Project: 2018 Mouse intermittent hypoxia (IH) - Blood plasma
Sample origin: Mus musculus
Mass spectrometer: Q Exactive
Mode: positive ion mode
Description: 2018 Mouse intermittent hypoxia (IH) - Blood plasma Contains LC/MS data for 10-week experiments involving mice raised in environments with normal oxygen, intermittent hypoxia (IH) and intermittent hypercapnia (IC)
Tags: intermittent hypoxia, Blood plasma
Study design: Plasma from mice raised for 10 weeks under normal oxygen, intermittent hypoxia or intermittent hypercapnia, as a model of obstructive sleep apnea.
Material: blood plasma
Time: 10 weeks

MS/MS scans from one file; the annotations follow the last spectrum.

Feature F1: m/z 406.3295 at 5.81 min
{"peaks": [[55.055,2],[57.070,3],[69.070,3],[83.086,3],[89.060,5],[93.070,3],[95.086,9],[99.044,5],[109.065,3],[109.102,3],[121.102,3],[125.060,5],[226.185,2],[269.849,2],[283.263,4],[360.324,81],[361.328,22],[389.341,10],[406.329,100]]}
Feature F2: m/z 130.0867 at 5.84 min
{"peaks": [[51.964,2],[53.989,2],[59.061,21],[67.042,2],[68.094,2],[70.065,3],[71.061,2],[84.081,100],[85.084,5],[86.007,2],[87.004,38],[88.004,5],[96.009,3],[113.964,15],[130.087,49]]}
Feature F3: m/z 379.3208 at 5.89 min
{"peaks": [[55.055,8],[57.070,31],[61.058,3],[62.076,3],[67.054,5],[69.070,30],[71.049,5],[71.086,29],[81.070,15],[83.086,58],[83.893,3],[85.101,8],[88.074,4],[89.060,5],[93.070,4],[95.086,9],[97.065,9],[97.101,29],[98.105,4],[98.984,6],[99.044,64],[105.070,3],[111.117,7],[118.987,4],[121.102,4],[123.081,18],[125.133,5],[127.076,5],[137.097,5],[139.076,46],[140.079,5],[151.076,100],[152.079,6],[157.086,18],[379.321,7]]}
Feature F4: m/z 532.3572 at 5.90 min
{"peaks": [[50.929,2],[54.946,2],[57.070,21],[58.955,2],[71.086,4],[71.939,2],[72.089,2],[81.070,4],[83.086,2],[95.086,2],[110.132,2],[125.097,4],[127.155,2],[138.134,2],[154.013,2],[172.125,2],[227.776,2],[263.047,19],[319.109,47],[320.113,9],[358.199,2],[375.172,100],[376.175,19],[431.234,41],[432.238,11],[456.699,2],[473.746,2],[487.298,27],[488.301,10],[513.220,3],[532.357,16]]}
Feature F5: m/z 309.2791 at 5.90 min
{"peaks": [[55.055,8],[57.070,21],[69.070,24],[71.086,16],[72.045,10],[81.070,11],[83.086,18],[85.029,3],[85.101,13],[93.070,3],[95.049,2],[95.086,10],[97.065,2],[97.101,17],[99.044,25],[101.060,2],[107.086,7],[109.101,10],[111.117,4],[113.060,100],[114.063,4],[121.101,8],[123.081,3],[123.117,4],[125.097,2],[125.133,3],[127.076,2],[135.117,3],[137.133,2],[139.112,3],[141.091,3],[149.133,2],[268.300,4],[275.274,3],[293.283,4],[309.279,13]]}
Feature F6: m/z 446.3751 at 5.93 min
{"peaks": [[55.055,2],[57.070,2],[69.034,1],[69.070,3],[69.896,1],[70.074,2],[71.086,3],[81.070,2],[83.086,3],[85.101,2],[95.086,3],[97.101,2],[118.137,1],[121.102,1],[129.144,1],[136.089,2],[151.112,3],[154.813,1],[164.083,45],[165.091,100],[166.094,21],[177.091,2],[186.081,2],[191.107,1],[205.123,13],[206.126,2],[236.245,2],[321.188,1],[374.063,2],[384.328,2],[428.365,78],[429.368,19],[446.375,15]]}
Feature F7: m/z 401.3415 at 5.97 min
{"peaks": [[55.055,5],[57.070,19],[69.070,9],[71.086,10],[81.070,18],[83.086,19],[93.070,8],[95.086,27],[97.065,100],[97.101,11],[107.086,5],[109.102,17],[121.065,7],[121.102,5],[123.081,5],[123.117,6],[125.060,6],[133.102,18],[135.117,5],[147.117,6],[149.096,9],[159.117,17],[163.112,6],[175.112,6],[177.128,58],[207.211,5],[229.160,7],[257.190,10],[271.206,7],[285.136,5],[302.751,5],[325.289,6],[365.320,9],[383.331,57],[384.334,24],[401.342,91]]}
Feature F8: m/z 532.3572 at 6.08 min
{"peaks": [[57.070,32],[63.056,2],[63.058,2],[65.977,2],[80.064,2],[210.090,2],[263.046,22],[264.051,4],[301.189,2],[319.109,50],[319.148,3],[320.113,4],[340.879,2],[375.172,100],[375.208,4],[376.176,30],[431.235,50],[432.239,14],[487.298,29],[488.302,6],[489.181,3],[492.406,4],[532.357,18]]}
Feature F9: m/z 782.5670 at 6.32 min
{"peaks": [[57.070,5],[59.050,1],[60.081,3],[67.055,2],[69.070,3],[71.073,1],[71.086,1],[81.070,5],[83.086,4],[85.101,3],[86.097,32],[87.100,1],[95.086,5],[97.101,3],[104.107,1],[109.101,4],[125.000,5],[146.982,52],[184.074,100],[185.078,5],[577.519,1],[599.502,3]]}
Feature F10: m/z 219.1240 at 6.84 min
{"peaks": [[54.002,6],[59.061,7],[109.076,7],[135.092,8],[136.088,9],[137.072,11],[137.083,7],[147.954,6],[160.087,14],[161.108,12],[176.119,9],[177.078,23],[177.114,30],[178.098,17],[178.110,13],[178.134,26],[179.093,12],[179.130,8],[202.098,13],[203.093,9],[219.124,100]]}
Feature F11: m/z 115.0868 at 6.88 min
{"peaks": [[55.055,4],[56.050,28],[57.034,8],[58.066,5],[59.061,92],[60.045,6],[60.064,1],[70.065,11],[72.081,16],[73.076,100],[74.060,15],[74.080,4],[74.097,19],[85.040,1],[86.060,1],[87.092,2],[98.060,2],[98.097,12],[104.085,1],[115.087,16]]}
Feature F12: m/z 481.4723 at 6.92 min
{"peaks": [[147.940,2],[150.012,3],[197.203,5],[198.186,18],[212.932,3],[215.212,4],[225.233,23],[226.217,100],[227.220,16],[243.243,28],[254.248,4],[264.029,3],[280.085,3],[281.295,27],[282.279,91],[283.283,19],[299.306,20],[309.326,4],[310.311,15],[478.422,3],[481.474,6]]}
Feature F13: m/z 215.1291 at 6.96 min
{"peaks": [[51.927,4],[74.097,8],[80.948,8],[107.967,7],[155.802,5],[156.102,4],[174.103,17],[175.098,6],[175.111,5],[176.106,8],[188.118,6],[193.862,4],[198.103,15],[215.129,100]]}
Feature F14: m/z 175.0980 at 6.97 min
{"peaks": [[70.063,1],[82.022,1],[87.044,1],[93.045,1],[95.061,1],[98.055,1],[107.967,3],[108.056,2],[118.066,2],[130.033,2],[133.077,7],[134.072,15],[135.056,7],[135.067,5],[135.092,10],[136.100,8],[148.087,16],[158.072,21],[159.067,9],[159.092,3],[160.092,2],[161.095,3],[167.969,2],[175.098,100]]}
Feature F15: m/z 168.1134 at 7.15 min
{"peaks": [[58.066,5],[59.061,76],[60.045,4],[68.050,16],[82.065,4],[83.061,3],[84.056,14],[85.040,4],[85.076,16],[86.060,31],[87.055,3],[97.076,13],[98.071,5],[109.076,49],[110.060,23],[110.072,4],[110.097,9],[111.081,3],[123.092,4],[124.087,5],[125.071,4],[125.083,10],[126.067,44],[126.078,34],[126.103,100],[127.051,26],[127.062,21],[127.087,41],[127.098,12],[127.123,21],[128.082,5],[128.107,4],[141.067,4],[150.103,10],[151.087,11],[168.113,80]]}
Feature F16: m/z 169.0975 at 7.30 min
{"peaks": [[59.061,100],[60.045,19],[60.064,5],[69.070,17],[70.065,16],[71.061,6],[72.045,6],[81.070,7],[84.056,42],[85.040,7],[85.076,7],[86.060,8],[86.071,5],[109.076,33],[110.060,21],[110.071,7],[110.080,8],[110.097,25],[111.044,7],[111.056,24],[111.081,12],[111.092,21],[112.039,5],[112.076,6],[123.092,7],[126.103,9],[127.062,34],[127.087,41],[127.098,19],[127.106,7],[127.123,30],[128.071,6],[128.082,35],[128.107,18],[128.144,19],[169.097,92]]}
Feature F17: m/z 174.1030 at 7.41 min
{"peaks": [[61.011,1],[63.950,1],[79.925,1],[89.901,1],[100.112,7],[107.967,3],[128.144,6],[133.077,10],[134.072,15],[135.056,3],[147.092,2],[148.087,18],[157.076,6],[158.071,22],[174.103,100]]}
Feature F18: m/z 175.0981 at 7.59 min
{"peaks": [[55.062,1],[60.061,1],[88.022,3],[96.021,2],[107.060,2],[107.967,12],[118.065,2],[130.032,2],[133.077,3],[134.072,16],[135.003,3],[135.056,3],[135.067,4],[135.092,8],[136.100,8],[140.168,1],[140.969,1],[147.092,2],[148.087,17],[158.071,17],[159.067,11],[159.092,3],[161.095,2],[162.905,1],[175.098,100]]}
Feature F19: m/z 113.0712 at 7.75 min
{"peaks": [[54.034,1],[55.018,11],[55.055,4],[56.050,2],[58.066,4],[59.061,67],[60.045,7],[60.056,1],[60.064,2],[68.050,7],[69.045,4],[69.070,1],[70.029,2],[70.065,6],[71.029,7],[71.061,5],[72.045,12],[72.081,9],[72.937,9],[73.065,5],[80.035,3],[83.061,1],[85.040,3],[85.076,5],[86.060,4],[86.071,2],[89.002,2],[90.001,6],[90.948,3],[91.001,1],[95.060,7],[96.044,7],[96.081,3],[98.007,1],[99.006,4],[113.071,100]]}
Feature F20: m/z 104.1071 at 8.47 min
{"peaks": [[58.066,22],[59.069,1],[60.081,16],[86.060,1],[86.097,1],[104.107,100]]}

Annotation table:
F1 (406.3295): C23H45NNaO3+; most likely C23H45NO3 as [M+Na]+. No structure assigned. This ion alone may not settle the call.
Annotated peaks: m/z 406.329 C23H45NNaO3+ precursor | m/z 360.324 C22H43NNaO+ | m/z 283.263 C18H35O2+ | m/z 125.060 C7H9O2+ | m/z 99.044 C5H7O2+ | m/z 95.086 C7H11+ | m/z 69.070 C5H9+ | m/z 57.070 C4H9+
F2 (130.0867): C6H12NO2+; most likely C6H11NO2 as [M+H]+. No structure assigned. Class: Carboxylic acids and derivatives.
Candidates for C6H11NO2 [M+H]+, with the chance of each: Pipecolic acid, O=C(O)C1CCCCN1: 30% | other: 70%
Annotated peaks: m/z 130.087 C6H12NO2+ precursor | m/z 84.081 C5H10N+
F3 (379.3208): Ion formula C24H43O3+; adduct and structure open.
Annotated peaks: m/z 379.321 C24H43O3+ precursor | m/z 157.086 C8H13O3+ | m/z 151.076 C9H11O2+ | m/z 139.076 C8H11O2+ | m/z 137.097 C9H13O+ | m/z 127.076 C7H11O2+ | m/z 125.133 C9H17+ | m/z 123.081 C8H11O+ | m/z 111.117 C8H15+ | m/z 99.044 C5H7O2+ | m/z 97.101 C7H13+ | m/z 97.065 C6H9O+ | m/z 95.086 C7H11+ | m/z 93.070 C7H9+ | m/z 85.101 C6H13+ | m/z 83.086 C6H11+ | m/z 81.070 C6H9+ | m/z 71.086 C5H11+ | m/z 71.049 C4H7O+ | m/z 69.070 C5H9+ | m/z 67.054 C5H7+ | m/z 57.070 C4H9+ | m/z 55.055 C4H7+
F4 (532.3572): Unassigned.
F5 (309.2791): Ion formula C20H37O2+; adduct and structure open.
Annotated peaks: m/z 309.279 C20H37O2+ precursor | m/z 123.117 C9H15+ | m/z 121.101 C9H13+ | m/z 113.060 C6H9O2+ | m/z 109.101 C8H13+ | m/z 107.086 C8H11+ | m/z 99.044 C5H7O2+ | m/z 97.101 C7H13+ | m/z 95.086 C7H11+ | m/z 85.101 C6H13+ | m/z 83.086 C6H11+ | m/z 81.070 C6H9+ | m/z 71.086 C5H11+ | m/z 69.070 C5H9+ | m/z 57.070 C4H9+ | m/z 55.055 C4H7+
F6 (446.3751): Formula only (level 4): C27H47N3O2, [M+H]+.
Annotated peaks: m/z 446.375 C27H48N3O2+ precursor | m/z 428.365 C27H46N3O+ | m/z 205.123 C13H17O2+ | m/z 165.091 C10H13O2+ | m/z 164.083 C10H12O2+•
F7 (401.3415): Level 3: C27H44O2 | [M+H]+ | 7-alpha-hydroxy-4-cholesten-3-one or isomer | CC(C)CCCC(C)C1CCC2C3C(O)CC4=CC(=O)CCC4(C)C3CCC12C Ambiguous: 7alpha-Hydroxy-4-cholesten-3-one (CC(C)CCCC(C)C1CCC2C3C(O)C=C4CC(=O)CCC4(C)C3CCC12C) fits too. (Lipids and lipid-like molecules / Steroids and steroid derivatives).
Annotated peaks: m/z 401.342 C27H45O2+ precursor | m/z 383.331 C27H43O+ | m/z 365.320 C27H41+ | m/z 325.289 C24H37+ | m/z 271.206 C19H27O+ | m/z 257.190 C18H25O+ | m/z 229.160 C16H21O+ | m/z 207.211 C15H27+ | m/z 177.128 C12H17O+ | m/z 175.112 C12H15O+ | m/z 163.112 C11H15O+ | m/z 149.096 C10H13O+ | m/z 135.117 C10H15+ | m/z 125.060 C7H9O2+ | m/z 123.117 C9H15+ | m/z 121.065 C8H9O+ | m/z 109.102 C8H13+ | m/z 107.086 C8H11+ | m/z 97.065 C6H9O+ | m/z 95.086 C7H11+ | m/z 93.070 C7H9+ | m/z 83.086 C6H11+ | m/z 81.070 C6H9+ | m/z 71.086 C5H11+
F8 (532.3572): No annotation.
F9 (782.5670): Ion formula C42H82NNaO8P+; adduct and structure open. Class: Glycerophospholipids.
Annotated peaks: m/z 146.982 C2H5NaO4P+ | m/z 95.086 C7H11+ | m/z 86.097 C5H12N+ | m/z 83.086 C6H11+ | m/z 81.070 C6H9+ | m/z 57.070 C4H9+
F10 (219.1240): Ion formula C11H15N4O+; adduct and structure open.
Annotated peaks: m/z 219.124 C11H15N4O+ precursor | m/z 203.093 C10H11N4O+ | m/z 202.098 C11H12N3O+ | m/z 179.093 C8H11N4O+ | m/z 178.110 C10H14N2O+• | m/z 178.098 C9H12N3O+ | m/z 177.078 C8H9N4O+ | m/z 176.119 C10H14N3+ | m/z 161.108 C10H13N2+ | m/z 160.087 C9H10N3+ | m/z 137.083 C6H9N4+ | m/z 137.072 C7H9N2O+ | m/z 136.088 C7H10N3+ | m/z 135.092 C8H11N2+ | m/z 109.076 C6H9N2+ | m/z 59.061 C2H7N2+
F11 (115.0868): C5H11N2O+; most likely C5H10N2O as [M+H]+. No structure assigned.
Annotated peaks: m/z 115.087 C5H11N2O+ precursor | m/z 74.060 C3H8NO+ | m/z 73.076 C3H9N2+ | m/z 72.081 C4H10N+ | m/z 70.065 C4H8N+ | m/z 60.045 C2H6NO+ | m/z 59.061 C2H7N2+ | m/z 58.066 C3H8N+ | m/z 57.034 C3H5O+ | m/z 56.050 C3H6N+ | m/z 55.055 C4H7+
F12 (481.4723): C30H61N2O2+; most likely C30H60N2O2 as [M+H]+. No structure assigned.
Candidates for C30H60N2O2 [M+H]+, with the chance of each: CCCCCCCCCCCCCCCC(=O)NCCNC(=O)CCCCCCCCCCC (in silico): 18% | other: 82%
Annotated peaks: m/z 481.474 C30H61N2O2+ precursor | m/z 310.311 C20H40NO+ | m/z 309.326 C20H41N2+ | m/z 299.306 C18H39N2O+ | m/z 282.279 C18H36NO+ | m/z 281.295 C18H37N2+ | m/z 243.243 C14H31N2O+ | m/z 226.217 C14H28NO+ | m/z 225.233 C14H29N2+ | m/z 198.186 C12H24NO+ | m/z 197.203 C12H25N2+
F13 (215.1291): Ion formula C12H15N4+; adduct and structure open.
Annotated peaks: m/z 215.129 C12H15N4+ precursor | m/z 198.103 C12H12N3+ | m/z 188.118 C11H14N3+ | m/z 176.106 C9H12N4+• | m/z 175.111 C10H13N3+• | m/z 175.098 C9H11N4+ | m/z 174.103 C10H12N3+
F14 (175.0980): Ion formula probably C9H11N4+.
Annotated peaks: m/z 175.098 C9H11N4+ precursor | m/z 159.067 C8H7N4+ | m/z 158.072 C9H8N3+ | m/z 148.087 C8H10N3+ | m/z 135.092 C8H11N2+ | m/z 135.067 C6H7N4+ | m/z 134.072 C7H8N3+ | m/z 133.077 C8H9N2+ | m/z 118.066 C8H8N+ | m/z 108.056 C5H6N3+ | m/z 95.061 C5H7N2+ | m/z 93.045 C5H5N2+
F15 (168.1134): Ion formula C8H14N3O+; adduct and structure open.
Annotated peaks: m/z 168.113 C8H14N3O+ precursor | m/z 151.087 C8H11N2O+ | m/z 150.103 C8H12N3+ | m/z 128.107 C7H14NO+ | m/z 128.082 C5H10N3O+ | m/z 127.087 C6H11N2O+ | m/z 126.103 C6H12N3+ | m/z 126.067 C5H8N3O+ | m/z 124.087 C6H10N3+ | m/z 123.092 C7H11N2+ | m/z 110.097 C7H12N+ | m/z 110.060 C6H8NO+ | m/z 109.076 C6H9N2+ | m/z 98.071 C4H8N3+ | m/z 97.076 C5H9N2+ | m/z 86.060 C4H8NO+ | m/z 85.076 C4H9N2+ | m/z 84.056 C3H6N3+ | m/z 68.050 C4H6N+ | m/z 60.045 C2H6NO+ | m/z 59.061 C2H7N2+ | m/z 58.066 C3H8N+
F16 (169.0975): Ion formula C8H13N2O2+; adduct and structure open.
Annotated peaks: m/z 169.097 C8H13N2O2+ precursor | m/z 128.071 C6H10NO2+ | m/z 127.087 C6H11N2O+ | m/z 123.092 C7H11N2+ | m/z 112.076 C6H10NO+ | m/z 112.039 C5H6NO2+ | m/z 111.092 C6H11N2+ | m/z 111.081 C7H11O+ | m/z 111.056 C5H7N2O+ | m/z 111.044 C6H7O2+ | m/z 110.097 C7H12N+ | m/z 110.060 C6H8NO+ | m/z 109.076 C6H9N2+ | m/z 85.076 C4H9N2+ | m/z 85.040 C3H5N2O+ | m/z 81.070 C6H9+ | m/z 72.045 C3H6NO+ | m/z 71.061 C3H7N2+ | m/z 70.065 C4H8N+ | m/z 69.070 C5H9+ | m/z 60.045 C2H6NO+ | m/z 59.061 C2H7N2+
F17 (174.1030): Ion formula probably C10H12N3+.
Annotated peaks: m/z 174.103 C10H12N3+ precursor | m/z 158.071 C9H8N3+ | m/z 157.076 C10H9N2+ | m/z 148.087 C8H10N3+ | m/z 147.092 C9H11N2+ | m/z 134.072 C7H8N3+ | m/z 133.077 C8H9N2+
F18 (175.0981): Ion formula probably C9H11N4+.
Annotated peaks: m/z 175.098 C9H11N4+ precursor | m/z 159.067 C8H7N4+ | m/z 158.071 C9H8N3+ | m/z 148.087 C8H10N3+ | m/z 135.092 C8H11N2+ | m/z 135.067 C6H7N4+ | m/z 134.072 C7H8N3+ | m/z 133.077 C8H9N2+ | m/z 118.065 C8H8N+ | m/z 107.060 C6H7N2+
F19 (113.0712): C5H9N2O+; most likely C5H8N2O as [M+H]+. No structure assigned.
Candidates for C5H8N2O [M+H]+, with the chance of each: 2-methyl-4,5-dihydro-1H-pyrimidin-6-one, CC1=NCCC(=O)N1: 18% | N-(1-aminoethylidene)prop-2-enamide, C=CC(=O)N=C(C)N: 4% | 6-Methyl-2,3,4,5-tetrahydropyridazin-3-one, CC1=NNC(=O)CC1: 4% | other: 74%
Annotated peaks: m/z 113.071 C5H9N2O+ precursor | m/z 96.044 C5H6NO+ | m/z 95.060 C5H7N2+ | m/z 86.060 C4H8NO+ | m/z 85.076 C4H9N2+ | m/z 73.065 C4H9O+ | m/z 72.045 C3H6NO+ | m/z 71.061 C3H7N2+ | m/z 70.065 C4H8N+ | m/z 69.045 C3H5N2+ | m/z 68.050 C4H6N+ | m/z 60.045 C2H6NO+ | m/z 59.061 C2H7N2+ | m/z 58.066 C3H8N+ | m/z 55.055 C4H7+ | m/z 55.018 C3H3O+
F20 (104.1071): [M]+ of C5H14NO: Choline, C[N+](C)(C)CCO. Class: Organonitrogen compounds.
Candidates for C5H14NO [M]+, with the chance of each: Choline, C[N+](C)(C)CCO: 92% | other: 8%
Annotated peaks: m/z 104.107 C5H14NO+ precursor | m/z 60.081 C3H10N+ protonated trimethylamine | m/z 58.066 C3H8N+ dimethyliminium
